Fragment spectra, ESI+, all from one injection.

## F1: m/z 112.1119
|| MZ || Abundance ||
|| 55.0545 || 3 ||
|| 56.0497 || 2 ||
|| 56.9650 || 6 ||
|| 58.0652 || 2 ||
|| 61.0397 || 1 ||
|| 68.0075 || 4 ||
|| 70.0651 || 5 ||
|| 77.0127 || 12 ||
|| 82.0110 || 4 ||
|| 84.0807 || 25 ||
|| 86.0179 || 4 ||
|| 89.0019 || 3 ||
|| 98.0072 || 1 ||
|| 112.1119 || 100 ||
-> The ion is C7H14N+. Possibly formed in the source. (p = 0.98). Eluted at 44 s.
Fragment ions: m/z 55.0545 C4H7+; m/z 56.0497 C3H6N+; m/z 58.0652 C3H8N+; m/z 70.0651 C4H8N+; m/z 84.0807 C5H10N+; m/z 112.1119 precursor

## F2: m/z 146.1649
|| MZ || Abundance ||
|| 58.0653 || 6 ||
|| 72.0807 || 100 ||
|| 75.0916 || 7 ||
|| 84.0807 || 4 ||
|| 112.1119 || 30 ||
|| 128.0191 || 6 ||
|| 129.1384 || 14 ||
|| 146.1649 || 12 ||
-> [M+H]+, C7H19N3, NCCCCNCCCN, spermidine [level 2] A positional isomer or stereoisomer could give the same spectrum. Belongs to Organic nitrogen compounds > Organonitrogen compounds. Eluted at 48 s.
Fragment ions: m/z 58.0653 C3H8N+; m/z 72.0807 C4H10N+ (piece *CCCCN); m/z 75.0916 C3H11N2+; m/z 129.1384 C7H17N2+; m/z 146.1649 precursor

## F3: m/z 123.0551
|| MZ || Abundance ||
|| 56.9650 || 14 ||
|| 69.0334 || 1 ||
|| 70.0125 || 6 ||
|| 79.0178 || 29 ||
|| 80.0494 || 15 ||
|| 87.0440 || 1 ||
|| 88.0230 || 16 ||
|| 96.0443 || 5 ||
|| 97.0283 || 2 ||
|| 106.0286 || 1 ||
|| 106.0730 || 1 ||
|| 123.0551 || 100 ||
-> Likely formula C6H6N2O ([M+H]+, ion C6H7N2O+). Class: Pyridines and derivatives. (p = 0.96). Eluted at 56 s.
Fragment ions: m/z 69.0334 C4H5O+; m/z 79.0178 C5H3O+; m/z 80.0494 C5H6N+; m/z 96.0443 C5H6NO+; m/z 123.0551 precursor
Ranked candidates for C6H6N2O [M+H]+: Nicotinamide, NC(=O)c1cccnc1 (21%); none of these (79%)

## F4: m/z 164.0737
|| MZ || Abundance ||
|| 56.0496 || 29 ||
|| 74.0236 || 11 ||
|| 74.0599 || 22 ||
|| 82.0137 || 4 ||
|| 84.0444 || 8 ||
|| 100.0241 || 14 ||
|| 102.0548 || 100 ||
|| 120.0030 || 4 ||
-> C6H14NO2S, seen as [M]+. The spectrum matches S-methylmethionine, C[S+](C)CCC(N)C(=O)O (MSI level 2). Eluted at 52 s.
Fragment ions: m/z 56.0496 C3H6N+; m/z 74.0236 C2H4NO2+; m/z 74.0599 C3H8NO+; m/z 84.0444 C4H6NO+; m/z 102.0548 C4H8NO2+ (piece *CCC(N)C(=O)O)

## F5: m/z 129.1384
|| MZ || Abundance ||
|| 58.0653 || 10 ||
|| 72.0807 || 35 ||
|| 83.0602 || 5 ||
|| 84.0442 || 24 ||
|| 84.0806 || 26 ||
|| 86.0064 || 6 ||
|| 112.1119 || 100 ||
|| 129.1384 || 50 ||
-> Likely formula C7H16N2 ([M+H]+, ion C7H17N2+). (p = 0.89). Eluted at 43 s.
Fragment ions: m/z 58.0653 C3H8N+; m/z 72.0807 C4H10N+; m/z 84.0806 C5H10N+; m/z 112.1119 C7H14N+; m/z 129.1384 precursor
Ranked candidates for C7H16N2 [M+H]+: 3-pyrrolidin-1-ylpropan-1-amine, NCCCN1CCCC1 (28%); 3-(butylideneamino)propan-1-amine, CCCC=NCCCN (4%); none of these (68%)

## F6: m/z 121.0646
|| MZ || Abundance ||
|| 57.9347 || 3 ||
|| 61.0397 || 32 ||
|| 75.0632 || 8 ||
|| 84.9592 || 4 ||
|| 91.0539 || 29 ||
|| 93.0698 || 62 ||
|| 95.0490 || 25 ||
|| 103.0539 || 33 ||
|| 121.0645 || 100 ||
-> The ion is C8H9O+. (p = 1.00). Eluted at 33 s.
Fragment ions: m/z 91.0539 C7H7+; m/z 93.0698 C7H9+; m/z 95.0490 C6H7O+; m/z 103.0539 C8H7+; m/z 121.0645 precursor

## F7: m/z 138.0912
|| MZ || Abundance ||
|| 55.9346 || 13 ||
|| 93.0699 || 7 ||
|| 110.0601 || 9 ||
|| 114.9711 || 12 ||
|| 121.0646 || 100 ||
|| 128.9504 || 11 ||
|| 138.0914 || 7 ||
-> The ion is C8H12NO+. Class: Benzene and substituted derivatives. (p = 1.00). Eluted at 33 s.
Fragment ions: m/z 93.0699 C7H9+; m/z 110.0601 C6H8NO+; m/z 121.0646 C8H9O+; m/z 138.0914 precursor

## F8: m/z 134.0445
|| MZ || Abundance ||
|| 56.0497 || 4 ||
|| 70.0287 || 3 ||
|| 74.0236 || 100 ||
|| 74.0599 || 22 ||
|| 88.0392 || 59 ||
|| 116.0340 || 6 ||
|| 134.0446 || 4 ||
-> Best structure, with high confidence: Aspartic acid, NC(CC(=O)O)C(=O)O (C4H7NO4, [M+H]+). Class: Carboxylic acids and derivatives. (p = 0.96). Eluted at 54 s.
Fragment ions: m/z 56.0497 C3H6N+; m/z 74.0236 C2H4NO2+; m/z 88.0392 C3H6NO2+; m/z 116.0340 C4H6NO3+; m/z 134.0446 precursor
Ranked candidates for C4H7NO4 [M+H]+: Aspartic acid, NC(CC(=O)O)C(=O)O (96%); none of these (4%)

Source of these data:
Organism or sample type: Nicotiana benthamiana
Instrument: Q Exactive
This injection: genotype: transient expression of PmSPS1 and CYP719A26
Title: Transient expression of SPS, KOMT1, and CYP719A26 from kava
Keywords: PmCYP719A26, kava
